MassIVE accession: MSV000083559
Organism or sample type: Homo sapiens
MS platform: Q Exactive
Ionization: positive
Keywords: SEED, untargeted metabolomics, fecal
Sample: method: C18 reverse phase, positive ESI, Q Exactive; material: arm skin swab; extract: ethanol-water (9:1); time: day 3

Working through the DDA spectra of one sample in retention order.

Scan(spectrum_id=1, prec_mz=249.1117, z="1+", retention_time_s=131, mz_values=np.array([129.070, 131.086, 139.112, 159.081, 161.096, 167.107, 168.110, 187.075, 189.091, 195.102, 204.078, 213.112, 231.102, 249.112]), intensity_values=np.array([7, 13, 7, 22, 9, 55, 8, 16, 11, 23, 9, 20, 8, 100]), assignment=["C10H9+", "C10H11+", "", "C11H11O+ loss of C3H6O3", "C11H13O+ loss of C3H4O3", "C10H15O2+ loss of C4H2O2", "", "C12H11O2+ loss of C2H6O2", "C12H13O2+ loss of C2H4O2", "C11H15O3+ loss of C3H2O", "C12H12O3+•", "", "C14H15O3+ loss of H2O", "C14H17O4+ (precursor)"])
Result: Ion formula C14H17O4+; adduct and structure open. Confidence 1.00.

Scan(spectrum_id=2, prec_mz=281.1739, z="1+", retention_time_s=131, mz_values=np.array([55.055, 83.086, 97.101, 107.086, 125.096, 126.099, 135.080, 171.102, 189.112, 190.115, 227.128, 228.131, 245.138, 246.141]), intensity_values=np.array([9, 14, 51, 15, 76, 9, 9, 25, 72, 11, 100, 22, 75, 16]), assignment=["C4H7+", "C6H11+", "C7H13+", "C8H11+", "", "", "C9H11O+", "C9H15O3+", "C9H17O4+ loss of C7H8", "", "C12H19O4+ loss of C4H6", "", "", ""])
Result: Ion formula C16H25O4+; adduct and structure open. Confidence 0.98.

Scan(spectrum_id=3, prec_mz=405.1906, z="1+", retention_time_s=131, mz_values=np.array([107.049, 131.049, 133.065, 137.060, 151.076, 161.060, 163.075, 167.070, 168.074, 179.070, 181.086, 193.086, 194.089, 355.154]), intensity_values=np.array([5, 6, 4, 3, 4, 9, 19, 100, 9, 3, 6, 22, 3, 4]), assignment=["C7H7O+", "C9H7O+", "", "", "C9H11O2+", "C10H9O2+", "C10H11O2+", "C9H11O3+", "", "", "C10H13O3+", "C11H13O3+", "", ""])
Result: Ion formula C22H29O7+; adduct and structure open. May be an in-source fragment. Confidence 1.00.
